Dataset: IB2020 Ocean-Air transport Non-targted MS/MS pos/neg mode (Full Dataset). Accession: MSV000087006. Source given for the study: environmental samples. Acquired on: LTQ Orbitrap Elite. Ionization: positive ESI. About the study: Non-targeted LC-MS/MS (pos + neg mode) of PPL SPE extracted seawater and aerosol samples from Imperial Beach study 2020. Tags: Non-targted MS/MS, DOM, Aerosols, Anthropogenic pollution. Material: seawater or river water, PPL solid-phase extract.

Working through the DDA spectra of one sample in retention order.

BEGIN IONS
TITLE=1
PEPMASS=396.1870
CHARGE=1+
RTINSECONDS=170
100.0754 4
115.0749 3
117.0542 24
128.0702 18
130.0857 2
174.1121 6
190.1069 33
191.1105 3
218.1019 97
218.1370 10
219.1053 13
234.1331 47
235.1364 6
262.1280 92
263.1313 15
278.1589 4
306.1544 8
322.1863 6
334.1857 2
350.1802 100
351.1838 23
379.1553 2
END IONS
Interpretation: Composition C16H30NO10+; not identified further.
Annotated peaks: 117.0542 C5H9O3+; 128.0702 C6H10NO2+; 174.1121 C8H16NO3+; 190.1069 C8H16NO4+; 218.1019 C9H16NO5+; 218.1370 C10H20NO4+; 234.1331 C10H20NO5+; 262.1280 C11H20NO6+; 306.1544 C13H24NO7+; 350.1802 C15H28NO8+

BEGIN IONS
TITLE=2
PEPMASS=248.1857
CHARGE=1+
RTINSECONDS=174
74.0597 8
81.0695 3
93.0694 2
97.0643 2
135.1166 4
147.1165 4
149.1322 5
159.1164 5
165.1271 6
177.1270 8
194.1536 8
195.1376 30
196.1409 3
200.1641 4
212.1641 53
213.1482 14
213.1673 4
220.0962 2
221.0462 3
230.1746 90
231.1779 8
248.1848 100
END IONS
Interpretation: Likely formula C12H25NO4 ([M+H]+, ion C12H26NO4+).
Annotated peaks: 74.0597 C3H8NO+; 147.1165 C11H15+; 149.1322 C11H17+; 159.1164 C12H15+; 165.1271 C11H17O+; 177.1270 C12H17O+; 194.1536 C12H20NO+; 195.1376 C12H19O2+; 200.1641 C11H22NO2+; 212.1641 C12H22NO2+; 213.1482 C12H21O3+; 230.1746 C12H24NO3+; 248.1848 C12H26NO4+ (precursor)

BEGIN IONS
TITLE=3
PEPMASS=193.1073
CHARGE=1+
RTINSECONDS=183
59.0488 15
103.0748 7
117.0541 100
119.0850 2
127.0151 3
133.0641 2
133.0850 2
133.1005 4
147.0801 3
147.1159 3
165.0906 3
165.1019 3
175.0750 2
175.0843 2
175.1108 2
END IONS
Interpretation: Likely formula C8H16O5 ([M+H]+, ion C8H17O5+).
Annotated peaks: 59.0488 C3H7O+; 103.0748 C5H11O2+; 117.0541 C5H9O3+
Candidates for C8H16O5 [M+H]+, with the chance of each: 2-(2-methoxyethoxy)ethyl 2-methoxyacetate, COCCOCCOC(=O)COC 0.09; 2-(2-methoxyethoxy)ethyl 2-hydroxypropanoate, COCCOCCOC(=O)C(C)O 0.04; not listed 0.87

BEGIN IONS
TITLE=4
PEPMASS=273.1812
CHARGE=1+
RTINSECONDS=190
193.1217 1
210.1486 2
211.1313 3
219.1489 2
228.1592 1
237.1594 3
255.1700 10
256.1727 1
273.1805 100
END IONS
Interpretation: Composition C13H25N2O4+; not identified further.
Annotated peaks: 193.1217 C12H17O2+; 210.1486 C12H20NO2+; 211.1313 C12H19O3+; 219.1489 C13H19N2O+; 228.1592 C12H22NO3+; 237.1594 C13H21N2O2+; 255.1700 C13H23N2O3+; 273.1805 C13H25N2O4+ (precursor)

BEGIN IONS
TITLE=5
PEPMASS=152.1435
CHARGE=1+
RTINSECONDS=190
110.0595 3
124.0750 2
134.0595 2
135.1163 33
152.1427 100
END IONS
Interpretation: Composition C10H18N+; not identified further.
Annotated peaks: 135.1163 C10H15+; 152.1427 C10H18N+ (precursor)

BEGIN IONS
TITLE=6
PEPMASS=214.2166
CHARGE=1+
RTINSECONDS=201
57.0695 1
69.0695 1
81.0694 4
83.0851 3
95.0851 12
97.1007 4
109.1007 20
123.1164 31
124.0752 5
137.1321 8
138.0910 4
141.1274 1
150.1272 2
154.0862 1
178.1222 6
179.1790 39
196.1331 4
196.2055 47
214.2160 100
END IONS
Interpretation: Composition C13H28NO+; not identified further.
Annotated peaks: 81.0694 C6H9+; 83.0851 C6H11+; 95.0851 C7H11+; 97.1007 C7H13+; 109.1007 C8H13+; 137.1321 C10H17+; 179.1790 C13H23+; 196.2055 C13H26N+; 214.2160 C13H28NO+ (precursor)

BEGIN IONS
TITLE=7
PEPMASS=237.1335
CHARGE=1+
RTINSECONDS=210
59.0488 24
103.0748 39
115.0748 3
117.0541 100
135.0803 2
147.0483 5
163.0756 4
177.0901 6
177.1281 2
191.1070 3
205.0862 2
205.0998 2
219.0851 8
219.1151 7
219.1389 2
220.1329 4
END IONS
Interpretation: Likely formula C10H20O6 ([M+H]+, ion C10H21O6+).
Annotated peaks: 59.0488 C3H7O+; 103.0748 C5H11O2+; 117.0541 C5H9O3+
Candidates for C10H20O6 [M+H]+, with the chance of each: methyl 2-[2-[2-(2-methoxyethoxy)ethoxy]ethoxy]acetate, COCCOCCOCCOCC(=O)OC 0.12; 2-[2-(2-methoxyethoxy)ethoxy]ethyl 2-methoxyacetate, COCCOCCOCCOC(=O)COC 0.06; not listed 0.82

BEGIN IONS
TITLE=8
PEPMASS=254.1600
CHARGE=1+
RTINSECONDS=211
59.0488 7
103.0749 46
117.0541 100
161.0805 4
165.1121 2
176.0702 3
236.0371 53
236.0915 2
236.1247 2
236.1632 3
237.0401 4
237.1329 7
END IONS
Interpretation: Likely formula C10H20O6 ([M+NH4]+, ion C10H24NO6+).
Annotated peaks: 59.0488 C3H7O+; 103.0749 C5H11O2+; 117.0541 C5H9O3+; 237.1329 C10H21O6+
Candidates for C10H20O6 [M+NH4]+, with the chance of each: 2-[2-(2-methoxyethoxy)ethoxy]ethyl 2-methoxyacetate, COCCOCCOCCOC(=O)COC 0.15; methyl 2-[2-[2-(2-methoxyethoxy)ethoxy]ethoxy]acetate, COCCOCCOCCOCC(=O)OC 0.13; COCCOCCOCCOC(=O)C(C)O (in silico) 0.12; not listed 0.60

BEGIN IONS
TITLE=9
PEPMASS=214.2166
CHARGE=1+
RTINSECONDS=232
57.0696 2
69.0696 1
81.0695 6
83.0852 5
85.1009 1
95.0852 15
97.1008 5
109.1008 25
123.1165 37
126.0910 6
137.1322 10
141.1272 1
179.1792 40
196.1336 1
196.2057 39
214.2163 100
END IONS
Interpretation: Composition C13H28NO+; not identified further.
Annotated peaks: 57.0696 C4H9+; 81.0695 C6H9+; 83.0852 C6H11+; 95.0852 C7H11+; 97.1008 C7H13+; 109.1008 C8H13+; 137.1322 C10H17+; 179.1792 C13H23+; 196.2057 C13H26N+; 214.2163 C13H28NO+ (precursor)

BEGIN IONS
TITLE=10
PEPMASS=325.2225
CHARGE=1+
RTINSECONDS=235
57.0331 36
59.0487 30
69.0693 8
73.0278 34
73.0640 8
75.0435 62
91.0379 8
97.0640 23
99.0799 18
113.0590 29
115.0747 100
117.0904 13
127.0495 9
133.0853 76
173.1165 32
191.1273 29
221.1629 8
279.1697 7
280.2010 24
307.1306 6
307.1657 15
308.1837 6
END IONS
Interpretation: Likely formula C15H32O7 ([M+H]+, ion C15H33O7+).
Annotated peaks: 57.0331 C3H5O+; 59.0487 C3H7O+; 69.0693 C5H9+; 73.0278 C3H5O2+; 73.0640 C4H9O+; 75.0435 C3H7O2+; 91.0379 C3H7O3+; 97.0640 C6H9O+; 99.0799 C6H11O+; 113.0590 C6H9O2+; 115.0747 C6H11O2+; 117.0904 C6H13O2+; 133.0853 C6H13O3+; 173.1165 C9H17O3+; 191.1273 C9H19O4+
Candidates for C15H32O7 [M+H]+, with the chance of each: CC(O)COCC(COCC(C)OCC(C)O)OCC(C)O 0.12; CC(O)COC(C)COCC(O)COC(C)COC(C)CO 0.05; not listed 0.83

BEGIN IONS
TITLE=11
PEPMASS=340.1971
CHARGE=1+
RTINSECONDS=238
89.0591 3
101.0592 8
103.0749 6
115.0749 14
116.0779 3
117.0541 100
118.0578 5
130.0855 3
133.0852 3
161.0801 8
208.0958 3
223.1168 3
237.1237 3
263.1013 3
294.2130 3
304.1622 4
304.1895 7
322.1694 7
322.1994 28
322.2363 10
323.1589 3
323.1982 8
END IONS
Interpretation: Likely formula C14H26O8 ([M+NH4]+, ion C14H30NO8+).
Annotated peaks: 101.0592 C5H9O2+; 103.0749 C5H11O2+; 115.0749 C6H11O2+; 117.0541 C5H9O3+; 161.0801 C7H13O4+
Candidates for C14H26O8 [M+NH4]+, with the chance of each: CCOC(=O)CCOCCOCCOCCOCCC(=O)O 0.19; CCOC(=O)CCOCCOCCOCCOCC(=O)OC 0.13; not listed 0.68

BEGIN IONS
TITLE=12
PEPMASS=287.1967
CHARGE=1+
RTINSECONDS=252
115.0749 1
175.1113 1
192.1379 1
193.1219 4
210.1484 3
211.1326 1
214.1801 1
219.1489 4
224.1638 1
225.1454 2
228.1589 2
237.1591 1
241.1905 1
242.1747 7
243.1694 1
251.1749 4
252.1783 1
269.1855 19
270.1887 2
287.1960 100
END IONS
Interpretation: Composition C14H27N2O4+; not identified further.
Annotated peaks: 193.1219 C12H17O2+; 210.1484 C12H20NO2+; 211.1326 C12H19O3+; 214.1801 C12H24NO2+; 219.1489 C13H19N2O+; 228.1589 C12H22NO3+; 242.1747 C13H24NO3+; 251.1749 C14H23N2O2+; 269.1855 C14H25N2O3+; 287.1960 C14H27N2O4+ (precursor)

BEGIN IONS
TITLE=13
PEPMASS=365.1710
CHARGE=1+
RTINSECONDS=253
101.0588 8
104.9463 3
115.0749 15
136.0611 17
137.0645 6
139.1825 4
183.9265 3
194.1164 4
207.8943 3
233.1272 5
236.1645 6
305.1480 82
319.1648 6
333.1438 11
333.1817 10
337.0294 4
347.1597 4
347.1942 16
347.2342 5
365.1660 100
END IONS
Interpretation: Composition C18H25N2O6+; not identified further.
Annotated peaks: 101.0588 C5H9O2+; 115.0749 C6H11O2+; 194.1164 C11H16NO2+; 233.1272 C13H17N2O2+; 236.1645 C14H22NO2+; 305.1480 C16H21N2O4+; 319.1648 C17H23N2O4+; 333.1438 C17H21N2O5+; 347.1597 C18H23N2O5+; 365.1660 C18H25N2O6+ (precursor)

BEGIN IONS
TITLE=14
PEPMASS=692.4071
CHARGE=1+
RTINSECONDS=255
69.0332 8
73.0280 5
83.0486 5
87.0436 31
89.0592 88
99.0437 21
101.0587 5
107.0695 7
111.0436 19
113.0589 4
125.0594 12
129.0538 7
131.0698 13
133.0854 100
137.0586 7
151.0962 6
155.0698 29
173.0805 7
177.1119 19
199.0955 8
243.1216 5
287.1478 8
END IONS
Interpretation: Likely formula C30H58O16 ([M+NH4]+, ion C30H62NO16+).
Annotated peaks: 69.0332 C4H5O+; 73.0280 C3H5O2+; 83.0486 C5H7O+; 87.0436 C4H7O2+; 89.0592 C4H9O2+; 99.0437 C5H7O2+; 101.0587 C5H9O2+; 107.0695 C4H11O3+; 111.0436 C6H7O2+; 113.0589 C6H9O2+; 125.0594 C7H9O2+; 129.0538 C6H9O3+; 131.0698 C6H11O3+; 133.0854 C6H13O3+; 137.0586 C8H9O2+; 151.0962 C6H15O4+; 155.0698 C8H11O3+; 173.0805 C8H13O4+; 177.1119 C8H17O4+; 199.0955 C10H15O4+; 243.1216 C12H19O5+; 287.1478 C14H23O6+

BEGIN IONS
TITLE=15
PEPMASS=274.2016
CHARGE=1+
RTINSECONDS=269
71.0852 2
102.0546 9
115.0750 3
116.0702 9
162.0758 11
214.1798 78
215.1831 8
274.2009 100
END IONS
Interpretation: Composition C14H28NO4+; not identified further. Class: Carboxylic acids and derivatives.
Annotated peaks: 102.0546 C4H8NO2+; 116.0702 C5H10NO2+; 162.0758 C6H12NO4+; 214.1798 C12H24NO2+; 274.2009 C14H28NO4+ (precursor)

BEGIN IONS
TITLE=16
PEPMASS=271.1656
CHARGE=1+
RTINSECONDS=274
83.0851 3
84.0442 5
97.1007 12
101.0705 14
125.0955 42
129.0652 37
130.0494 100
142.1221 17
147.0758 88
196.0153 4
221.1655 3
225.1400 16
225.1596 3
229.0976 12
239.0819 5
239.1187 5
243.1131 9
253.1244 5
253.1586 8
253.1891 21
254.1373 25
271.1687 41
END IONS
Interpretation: Composition C13H23N2O4+; not identified further. Class: Carboxylic acids and derivatives.
Annotated peaks: 84.0442 C4H6NO+; 97.1007 C7H13+; 101.0705 C4H9N2O+; 125.0955 C8H13O+; 129.0652 C5H9N2O2+; 130.0494 C5H8NO3+; 142.1221 C8H16NO+; 147.0758 C5H11N2O3+; 254.1373 C13H20NO4+

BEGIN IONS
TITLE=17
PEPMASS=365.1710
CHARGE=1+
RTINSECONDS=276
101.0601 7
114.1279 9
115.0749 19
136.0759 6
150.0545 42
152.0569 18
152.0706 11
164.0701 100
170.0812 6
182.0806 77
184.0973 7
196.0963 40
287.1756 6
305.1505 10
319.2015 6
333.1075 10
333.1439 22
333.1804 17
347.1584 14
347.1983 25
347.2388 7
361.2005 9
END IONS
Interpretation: Likely formula C18H24N2O6 ([M+H]+, ion C18H25N2O6+).
Annotated peaks: 101.0601 C5H9O2+; 114.1279 C7H16N+; 115.0749 C6H11O2+; 136.0759 C8H10NO+; 150.0545 C8H8NO2+; 152.0569 C7H8N2O2+•; 152.0706 C8H10NO2+; 164.0701 C9H10NO2+; 170.0812 C8H12NO3+; 182.0806 C9H12NO3+; 196.0963 C10H14NO3+; 333.1439 C17H21N2O5+; 347.1584 C18H23N2O5+

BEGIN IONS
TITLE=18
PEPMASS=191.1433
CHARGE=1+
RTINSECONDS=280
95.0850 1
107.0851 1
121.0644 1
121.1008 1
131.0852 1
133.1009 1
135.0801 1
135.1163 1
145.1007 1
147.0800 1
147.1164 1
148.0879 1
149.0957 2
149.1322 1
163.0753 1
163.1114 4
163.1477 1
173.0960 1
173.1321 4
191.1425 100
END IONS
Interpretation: Composition C13H19O+; not identified further.
Annotated peaks: 95.0850 C7H11+; 107.0851 C8H11+; 121.0644 C8H9O+; 121.1008 C9H13+; 131.0852 C10H11+; 133.1009 C10H13+; 135.0801 C9H11O+; 135.1163 C10H15+; 145.1007 C11H13+; 147.0800 C10H11O+; 147.1164 C11H15+; 148.0879 C10H12O+•; 149.0957 C10H13O+; 149.1322 C11H17+; 163.1114 C11H15O+; 163.1477 C12H19+; 173.1321 C13H17+; 191.1425 C13H19O+ (precursor)

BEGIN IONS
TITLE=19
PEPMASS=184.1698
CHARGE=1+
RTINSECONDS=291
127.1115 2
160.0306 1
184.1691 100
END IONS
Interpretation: Composition C11H22NO+; not identified further.
Annotated peaks: 127.1115 C8H15O+; 184.1691 C11H22NO+ (precursor)
Candidates, with the chance of each: N-(2-hydroxypropyl)octanamide, CCCCCCCC(=O)NCC(C)O as [M+H-H2O]+ 0.05; N-cyclopropyloctanamide, CCCCCCCC(=O)NC1CC1 as [M+H]+ 0.04; N-(3-hydroxypropyl)octanamide, CCCCCCCC(=O)NCCCO as [M+H-H2O]+ (in silico) 0.03; not listed 0.88

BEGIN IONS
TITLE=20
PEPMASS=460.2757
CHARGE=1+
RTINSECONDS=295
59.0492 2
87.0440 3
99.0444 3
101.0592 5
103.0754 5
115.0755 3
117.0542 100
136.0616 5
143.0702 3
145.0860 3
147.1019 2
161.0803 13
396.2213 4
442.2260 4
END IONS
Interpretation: Likely formula C19H38O11 ([M+NH4]+, ion C19H42NO11+). Class: Carboxylic acids and derivatives.
Annotated peaks: 101.0592 C5H9O2+; 103.0754 C5H11O2+; 117.0542 C5H9O3+; 161.0803 C7H13O4+; 396.2213 C17H34NO9+
Candidates for C19H38O11 [M+NH4]+, with the chance of each: COC(=O)COCCOCCOCCOCCOCCOCCOCCOCCO 0.16; O=C(O)CCOCCOCCOCCOCCOCCOCCOCCOCCO 0.06; not listed 0.78

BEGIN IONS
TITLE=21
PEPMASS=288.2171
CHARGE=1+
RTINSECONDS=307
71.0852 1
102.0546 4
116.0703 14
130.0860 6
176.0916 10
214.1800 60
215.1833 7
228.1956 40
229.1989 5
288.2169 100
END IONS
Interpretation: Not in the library, but it fragments like a known compound (CCCCCCCCCNC(CC(=O)O)C(=O)O) offset by +28.0313 = +C2H4. Formula C15H29NO4, [M+H]+. The link is tentative.
Annotated peaks: 71.0852 C5H11+; 102.0546 C4H8NO2+; 116.0703 C5H10NO2+; 130.0860 C6H12NO2+; 214.1800 C12H24NO2+; 228.1956 C13H26NO2+; 288.2169 C15H30NO4+ (precursor)

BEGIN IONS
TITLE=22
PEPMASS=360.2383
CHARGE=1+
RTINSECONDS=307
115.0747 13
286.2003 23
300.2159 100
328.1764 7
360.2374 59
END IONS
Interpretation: Likely formula C18H33NO6 ([M+H]+, ion C18H34NO6+).
Annotated peaks: 115.0747 C6H11O2+; 286.2003 C15H28NO4+; 300.2159 C16H30NO4+; 360.2374 C18H34NO6+ (precursor)

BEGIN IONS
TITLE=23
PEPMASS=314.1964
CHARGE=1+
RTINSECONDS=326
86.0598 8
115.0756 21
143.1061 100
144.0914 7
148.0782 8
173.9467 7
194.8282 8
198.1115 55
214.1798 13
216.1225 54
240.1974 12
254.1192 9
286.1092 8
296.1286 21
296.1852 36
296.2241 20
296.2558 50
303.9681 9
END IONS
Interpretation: Composition C16H28NO5+; not identified further.
Annotated peaks: 86.0598 C4H8NO+; 115.0756 C6H11O2+; 143.1061 C8H15O2+; 198.1115 C10H16NO3+; 214.1798 C12H24NO2+; 216.1225 C10H18NO4+; 296.1852 C16H26NO4+

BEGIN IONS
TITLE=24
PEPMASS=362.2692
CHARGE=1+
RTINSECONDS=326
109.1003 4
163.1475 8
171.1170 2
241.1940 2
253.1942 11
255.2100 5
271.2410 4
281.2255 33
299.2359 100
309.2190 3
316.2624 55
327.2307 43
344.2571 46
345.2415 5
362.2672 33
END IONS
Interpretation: Composition C22H36NO3+; not identified further.
Annotated peaks: 163.1475 C12H19+; 253.1942 C19H25+; 255.2100 C19H27+; 281.2255 C21H29+; 299.2359 C21H31O+; 316.2624 C21H34NO+; 327.2307 C22H31O2+; 344.2571 C22H34NO2+; 345.2415 C22H33O3+; 362.2672 C22H36NO3+ (precursor)

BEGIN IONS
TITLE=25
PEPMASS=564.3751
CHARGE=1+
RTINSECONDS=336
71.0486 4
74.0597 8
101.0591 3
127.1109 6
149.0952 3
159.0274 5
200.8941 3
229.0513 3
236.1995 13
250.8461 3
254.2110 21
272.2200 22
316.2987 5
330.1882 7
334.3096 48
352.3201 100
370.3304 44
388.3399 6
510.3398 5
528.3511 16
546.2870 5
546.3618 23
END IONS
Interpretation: Likely formula C28H53NO10 ([M+H]+, ion C28H54NO10+).
Annotated peaks: 74.0597 C3H8NO+; 127.1109 C8H15O+; 159.0274 C6H7O5+; 236.1995 C15H26NO+; 254.2110 C15H28NO2+; 272.2200 C15H30NO3+; 334.3096 C22H40NO+; 352.3201 C22H42NO2+; 370.3304 C22H44NO3+; 388.3399 C22H46NO4+; 510.3398 C28H48NO7+; 528.3511 C28H50NO8+; 546.3618 C28H52NO9+
Candidates for C28H53NO10 [M+H]+, with the chance of each: CCCCC(C)C(O)C(CC(C)CC(O)CCCCC(O)CC(O)C(C)N)OC(=O)CC(CC(=O)O)C(=O)O 0.13; CCCCC(C)C(OC(=O)CC(CC(=O)O)C(=O)O)C(O)CC(C)CC(O)CCCCC(O)CC(O)C(C)N 0.12; CCCCC(C)C(O)C(CC(C)CC(O)CCCCCC(O)C(O)C(C)N)OC(=O)CC(CC(=O)O)C(=O)O 0.06; not listed 0.69
